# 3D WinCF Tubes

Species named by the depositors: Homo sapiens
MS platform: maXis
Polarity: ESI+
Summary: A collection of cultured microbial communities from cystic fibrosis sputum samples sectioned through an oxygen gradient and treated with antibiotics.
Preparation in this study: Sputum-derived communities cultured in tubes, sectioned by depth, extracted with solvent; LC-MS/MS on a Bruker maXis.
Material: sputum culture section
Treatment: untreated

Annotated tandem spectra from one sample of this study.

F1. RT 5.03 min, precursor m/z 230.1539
  91.0527 = 11 "C7H7+"
  92.0609 = 7
  115.0525 = 7 "C9H7+"
  118.0570 = 12
  118.9225 = 9
  120.0453 = 9 "C7H6NO+"
  122.0779 = 8
  125.0054 = 4
  130.0724 = 7
  146.0621 = 8
  149.0819 = 5
  158.0598 = 8 "C10H8NO+ (C5H12 lost)"
  159.0682 = 100
  159.1517 = 4
  160.0382 = 8
  160.0738 = 16
  162.0563 = 8
  172.0756 = 40 "C11H10NO+ (C4H10 lost)"
  173.0799 = 22
  174.0975 = 9
  201.1368 = 6
  230.1528 = 40 "precursor"
Assignment: C15H20NO+; most likely C15H19NO as [M+H]+. No structure assigned. Class: Quinolines and derivatives. Confidence 0.93.
Chance of each structure for C15H19NO [M+H]+: 2-hexyl-1H-quinolin-4-one, CCCCCCc1cc(=O)c2ccccc2[nH]1 (in silico), p=19%; 2-(2,3-dimethylbutyl)quinoline-4-one, CC(C)C(C)Cc1cc(=O)c2ccccc2[nH]1, p=7%; not listed, p=74%

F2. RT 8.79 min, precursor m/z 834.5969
  124.9984 = 8 "C2H6O4P+"
  132.1772 = 7
  133.0953 = 5
  155.0080 = 5
  177.1157 = 5
  177.1633 = 5 "C13H21+"
  184.0737 = 100
  185.0761 = 13
  186.0775 = 9
  207.9964 = 5
  283.0169 = 6
  550.4323 = 5
  551.4215 = 5 "C33H60O4P+"
  575.5041 = 8
  577.5233 = 13
  598.6360 = 5
  649.5417 = 6
  774.5077 = 5
  828.4854 = 5
  831.5713 = 5
  832.5895 = 9
  834.5913 = 6
Assignment: Fragments are those of a phosphatidylcholine. Mass fits PC 40:6, C48H84NO8P, as [M+H]+.

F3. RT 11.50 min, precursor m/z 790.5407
  115.1030 = 8
  120.9646 = 11
  125.0003 = 8 "C2H6O4P+"
  150.9411 = 6 "C2O6P+"
  164.0062 = 9
  167.1895 = 7
  184.0728 = 100
  186.0854 = 11
  187.1070 = 7
  339.2905 = 10
  493.3514 = 7
  605.5559 = 9
  649.5165 = 7 "C43H69O4+"
  650.5093 = 9
  666.4777 = 8 "C38H69NO6P+"
  725.5612 = 20
  747.4861 = 12
  786.6146 = 7
  787.5862 = 7
  787.6028 = 7
  787.6174 = 15
  788.6221 = 8
Assignment: Tentative composition C45H77NO8P+. Class: Glycerophospholipids. Confidence 0.74.

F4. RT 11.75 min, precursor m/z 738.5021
  109.1010 = 17 "C8H13+"
  164.0072 = 50 "C2H8NNaO4P+"
  176.0669 = 14 "C8H11NNaO2+"
  184.0736 = 100
  185.0745 = 19
  213.1656 = 20
  219.1274 = 15
  537.6171 = 16
  575.4990 = 33
  577.5110 = 27
  597.4770 = 30
  598.4914 = 15
  599.5047 = 23
  601.5021 = 19
  697.4758 = 16
  734.4919 = 16
  734.5410 = 24
  735.4784 = 26
  735.5971 = 15
  736.4957 = 15
  736.6545 = 17
  738.5090 = 16 "precursor"
Assignment: Ion formula C39H74NNaO8P+; adduct and structure open. This ion alone may not settle the call. Confidence 0.93.

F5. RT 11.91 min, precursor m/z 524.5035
  79.0534 = 14 "C6H7+"
  96.0804 = 15 "C6H10N+"
  170.0916 = 17
  209.0702 = 15
  238.2587 = 29
  239.2581 = 17
  250.2545 = 100
  251.2593 = 38
  264.2687 = 60 "C18H34N+"
  265.2677 = 26
  282.2784 = 16 "C18H36NO+"
  283.2914 = 14
  286.2972 = 14
  322.3526 = 27
  323.2461 = 19
  351.2096 = 15
  352.1304 = 17
  382.3723 = 18
  455.2932 = 17
  479.4247 = 21
  480.4261 = 16
  522.5980 = 25
Assignment: ceramide; Cer 33:1;O2; C33H65NO3; [M+H]+. Only the total of carbons and double bonds is known.
